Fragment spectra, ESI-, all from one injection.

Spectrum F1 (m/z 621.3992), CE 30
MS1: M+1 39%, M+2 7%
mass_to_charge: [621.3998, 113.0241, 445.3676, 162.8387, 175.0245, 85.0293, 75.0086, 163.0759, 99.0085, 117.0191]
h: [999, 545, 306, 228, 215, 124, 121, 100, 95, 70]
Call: The ion is C35H57O9-. RT 6.3 min.
Peak formulas, by exact mass: 621.3998 = C35H57O9- precursor; 445.3676 = C29H49O3- loss of C6H8O6; 175.0245 = C6H7O6-; 163.0759 = C10H11O2-; 117.0191 = C4H5O4-; 113.0241 = C5H5O3-; 99.0085 = C4H3O3-; 85.0293 = C4H5O2-; 75.0086 = C2H3O3-

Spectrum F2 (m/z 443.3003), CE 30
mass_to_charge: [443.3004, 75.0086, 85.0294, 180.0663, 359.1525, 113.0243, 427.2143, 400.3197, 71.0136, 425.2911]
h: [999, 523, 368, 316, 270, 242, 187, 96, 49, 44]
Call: Likely formula C24H44O7 ([M-H]-, ion C24H43O7-). RT 6.4 min.
Peak formulas, by exact mass: 443.3004 = C24H43O7- precursor; 425.2911 = C24H41O6- loss of H2O; 113.0243 = C5H5O3-; 85.0294 = C4H5O2-; 75.0086 = C2H3O3-; 71.0136 = C3H3O2-
Ranked candidates for C24H44O7 [M-H]-: CCCCCCCCC=CCCCCCCCCOC1OC(C(=O)O)C(O)C(O)C1O (in silico), p=15%; other, p=85%

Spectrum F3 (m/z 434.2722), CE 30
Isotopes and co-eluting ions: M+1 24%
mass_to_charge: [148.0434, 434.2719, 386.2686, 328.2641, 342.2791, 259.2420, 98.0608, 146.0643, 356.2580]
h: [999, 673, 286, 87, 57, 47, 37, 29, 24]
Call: Likely formula C25H41NO3S ([M-H]-, ion C25H40NO3S-). RT 6.4 min.
Peak formulas, by exact mass: 434.2719 = C25H40NO3S- precursor; 386.2686 = C24H36NO3- loss of CH4S; 342.2791 = C23H36NO- loss of C2H4O2S; 328.2641 = C22H34NO- loss of C3H6O2S; 259.2420 = C19H31- loss of C6H9NO3S; 148.0434 = C5H10NO2S-

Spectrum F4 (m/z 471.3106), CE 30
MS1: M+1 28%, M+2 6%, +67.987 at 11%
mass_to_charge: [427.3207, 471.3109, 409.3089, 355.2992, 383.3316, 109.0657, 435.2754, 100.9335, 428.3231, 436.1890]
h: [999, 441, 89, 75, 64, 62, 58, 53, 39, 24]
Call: Likely formula C29H44O5 ([M-H]-, ion C29H43O5-). RT 6.4 min.
Peak formulas, by exact mass: 471.3109 = C29H43O5- precursor; 427.3207 = C28H43O3- loss of CO2; 383.3316 = C27H43O- loss of C2O4; 355.2992 = C25H39O- loss of C4H4O4; 109.0657 = C7H9O-

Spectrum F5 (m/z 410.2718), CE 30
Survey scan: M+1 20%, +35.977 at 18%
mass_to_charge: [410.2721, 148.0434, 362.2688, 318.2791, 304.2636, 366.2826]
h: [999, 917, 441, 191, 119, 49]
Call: The ion is C23H40NO3S-. RT 6.4 min.
Peak formulas, by exact mass: 410.2721 = C23H40NO3S- precursor; 366.2826 = C22H40NOS- loss of CO2; 362.2688 = C22H36NO3- loss of CH4S; 318.2791 = C21H36NO- loss of C2H4O2S; 304.2636 = C20H34NO- loss of C3H6O2S; 148.0434 = C5H10NO2S-

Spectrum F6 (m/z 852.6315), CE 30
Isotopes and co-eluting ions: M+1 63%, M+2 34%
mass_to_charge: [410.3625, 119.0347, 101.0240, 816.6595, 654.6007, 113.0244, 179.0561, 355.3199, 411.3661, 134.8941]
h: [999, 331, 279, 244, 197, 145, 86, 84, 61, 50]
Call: [M+Cl]- of HexCer 40:0;O4, C46H91NO10. RT 6.5 min.
Peak formulas, by exact mass: 410.3625 = C25H48NO3-; 355.3199 = C22H43O3-; 179.0561 = C6H11O6-; 119.0347 = C4H7O4-; 113.0244 = C5H5O3-; 101.0240 = C4H5O3-

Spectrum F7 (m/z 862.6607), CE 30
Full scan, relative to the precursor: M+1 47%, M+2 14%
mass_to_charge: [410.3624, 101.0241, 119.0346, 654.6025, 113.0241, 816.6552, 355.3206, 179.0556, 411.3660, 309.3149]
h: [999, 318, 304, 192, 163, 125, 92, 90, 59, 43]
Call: The ion is C47H92NO12-. RT 6.5 min.
Peak formulas, by exact mass: 816.6552 = C46H90NO10- loss of CH2O2; 654.6025 = C40H80NO5-; 410.3624 = C25H48NO3-; 355.3206 = C22H43O3-; 309.3149 = C21H41O-; 179.0556 = C6H11O6-; 119.0346 = C4H7O4-; 113.0241 = C5H5O3-; 101.0241 = C4H5O3-

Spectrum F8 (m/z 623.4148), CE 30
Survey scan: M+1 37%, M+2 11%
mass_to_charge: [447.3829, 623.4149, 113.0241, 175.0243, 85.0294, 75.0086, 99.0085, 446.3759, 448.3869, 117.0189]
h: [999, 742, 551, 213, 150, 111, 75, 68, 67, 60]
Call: The ion is C35H59O9-. RT 6.5 min.
Peak formulas, by exact mass: 623.4149 = C35H59O9- precursor; 447.3829 = C29H51O3- loss of C6H8O6; 175.0243 = C6H7O6-; 117.0189 = C4H5O4-; 113.0241 = C5H5O3-; 99.0085 = C4H3O3-; 85.0294 = C4H5O2-; 75.0086 = C2H3O3-

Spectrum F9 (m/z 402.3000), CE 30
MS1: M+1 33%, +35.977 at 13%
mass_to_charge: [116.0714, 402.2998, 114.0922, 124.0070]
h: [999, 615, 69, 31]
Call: The ion is C25H40NO3-. RT 6.5 min.
Peak formulas, by exact mass: 402.2998 = C25H40NO3- precursor; 116.0714 = C5H10NO2-; 114.0922 = C6H12NO-

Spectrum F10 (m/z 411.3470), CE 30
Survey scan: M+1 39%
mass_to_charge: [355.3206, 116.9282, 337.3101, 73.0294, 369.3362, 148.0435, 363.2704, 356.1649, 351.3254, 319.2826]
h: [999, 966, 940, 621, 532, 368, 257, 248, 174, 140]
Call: The ion is C25H47O4-. RT 6.5 min.
Peak formulas, by exact mass: 369.3362 = C23H45O3- loss of C2H2O; 355.3206 = C22H43O3- loss of C3H4O; 351.3254 = C23H43O2- loss of C2H4O2; 337.3101 = C22H41O2- loss of C3H6O2; 73.0294 = C3H5O2-

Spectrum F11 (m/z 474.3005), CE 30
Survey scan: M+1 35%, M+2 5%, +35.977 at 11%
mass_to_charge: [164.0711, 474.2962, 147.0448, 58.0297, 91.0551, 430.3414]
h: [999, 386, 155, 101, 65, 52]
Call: The ion is C31H40NO3-. Class: Carboxylic acids and derivatives. RT 6.5 min.
Peak formulas, by exact mass: 474.2962 = C31H40NO3- precursor; 164.0711 = C9H10NO2-; 147.0448 = C9H7O2-; 91.0551 = C7H7-; 58.0297 = C2H4NO-

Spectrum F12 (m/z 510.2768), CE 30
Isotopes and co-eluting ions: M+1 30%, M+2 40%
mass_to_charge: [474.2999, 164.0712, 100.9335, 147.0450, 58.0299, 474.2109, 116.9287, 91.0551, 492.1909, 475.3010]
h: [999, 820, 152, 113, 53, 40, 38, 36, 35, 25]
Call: The ion is C31H41ClNO3-. This ion alone may not settle the call. RT 6.5 min.
Peak formulas, by exact mass: 474.2999 = C31H40NO3- loss of HCl; 164.0712 = C9H10NO2-; 147.0450 = C9H7O2-; 58.0299 = C2H4NO-

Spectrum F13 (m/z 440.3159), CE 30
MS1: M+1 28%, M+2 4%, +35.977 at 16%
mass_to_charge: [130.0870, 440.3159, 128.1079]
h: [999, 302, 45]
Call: Likely formula C28H43NO3 ([M-H]-, ion C28H42NO3-). RT 6.6 min.
Peak formulas, by exact mass: 440.3159 = C28H42NO3- precursor; 130.0870 = C6H12NO2-; 128.1079 = C7H14NO-

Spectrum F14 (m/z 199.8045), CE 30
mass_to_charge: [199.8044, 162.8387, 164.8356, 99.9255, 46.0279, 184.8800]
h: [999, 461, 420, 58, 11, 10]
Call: Unassigned. RT 6.6 min.

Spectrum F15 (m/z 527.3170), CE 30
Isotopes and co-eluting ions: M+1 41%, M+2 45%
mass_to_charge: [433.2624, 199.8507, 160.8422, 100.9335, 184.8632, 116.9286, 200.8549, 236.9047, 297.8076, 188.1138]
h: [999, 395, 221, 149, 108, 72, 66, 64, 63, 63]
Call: Unknown. RT 6.6 min.

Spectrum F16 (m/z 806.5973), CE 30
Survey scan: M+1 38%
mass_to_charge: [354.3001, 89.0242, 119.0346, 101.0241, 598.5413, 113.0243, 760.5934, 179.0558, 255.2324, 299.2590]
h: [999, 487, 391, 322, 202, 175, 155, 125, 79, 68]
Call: The ion is C43H84NO12-. RT 6.6 min.
Peak formulas, by exact mass: 760.5934 = C42H82NO10- loss of CH2O2; 598.5413 = C36H72NO5-; 354.3001 = C21H40NO3-; 299.2590 = C18H35O3-; 255.2324 = C16H31O2-; 179.0558 = C6H11O6-; 119.0346 = C4H7O4-; 113.0243 = C5H5O3-; 101.0241 = C4H5O3-; 89.0242 = C3H5O3-

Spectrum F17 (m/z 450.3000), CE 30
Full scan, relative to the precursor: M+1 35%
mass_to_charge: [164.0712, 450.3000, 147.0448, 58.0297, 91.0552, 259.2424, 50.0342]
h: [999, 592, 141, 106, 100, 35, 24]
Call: The ion is C29H40NO3-. RT 6.6 min.
Peak formulas, by exact mass: 450.3000 = C29H40NO3- precursor; 164.0712 = C9H10NO2-; 147.0448 = C9H7O2-; 91.0552 = C7H7-; 58.0297 = C2H4NO-

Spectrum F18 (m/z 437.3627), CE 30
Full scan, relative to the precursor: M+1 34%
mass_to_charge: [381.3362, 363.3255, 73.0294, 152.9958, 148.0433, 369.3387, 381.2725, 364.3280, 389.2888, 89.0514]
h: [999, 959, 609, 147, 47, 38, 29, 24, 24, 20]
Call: The ion is C27H49O4-. RT 6.6 min.
Peak formulas, by exact mass: 381.3362 = C24H45O3- loss of C3H4O; 363.3255 = C24H43O2- loss of C3H6O2; 73.0294 = C3H5O2-

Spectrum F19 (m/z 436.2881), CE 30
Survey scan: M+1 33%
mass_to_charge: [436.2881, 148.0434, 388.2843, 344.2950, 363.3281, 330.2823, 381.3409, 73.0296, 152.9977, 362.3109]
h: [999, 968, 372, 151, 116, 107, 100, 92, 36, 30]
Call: Likely formula C25H43NO3S ([M-H]-, ion C25H42NO3S-). RT 6.6 min.
Peak formulas, by exact mass: 436.2881 = C25H42NO3S- precursor; 388.2843 = C24H38NO3- loss of CH4S; 344.2950 = C23H38NO- loss of C2H4O2S; 148.0434 = C5H10NO2S-; 73.0296 = C3H5O2-

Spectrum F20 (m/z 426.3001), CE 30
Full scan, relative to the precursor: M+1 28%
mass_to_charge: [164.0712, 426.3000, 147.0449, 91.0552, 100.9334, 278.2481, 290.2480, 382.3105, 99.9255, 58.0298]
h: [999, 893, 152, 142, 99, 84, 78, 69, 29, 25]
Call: The ion is C27H40NO3-. RT 6.6 min.
Peak formulas, by exact mass: 426.3000 = C27H40NO3- precursor; 382.3105 = C26H40NO- loss of CO2; 290.2480 = C19H32NO- loss of C8H8O2; 278.2481 = C18H32NO- loss of C9H8O2; 164.0712 = C9H10NO2-; 147.0449 = C9H7O2-; 91.0552 = C7H7-

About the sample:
Sample origin: Mus musculus
Mass spectrometer: Thermo Orbitrap Exploris 120
Time: 8 weeks
Dose: 12 mg/kg
Extract: 80% methanol-water
Strain: C57BL/6J
Treatment: sodium fluoride (gavage)
Material: ileal contents
Title: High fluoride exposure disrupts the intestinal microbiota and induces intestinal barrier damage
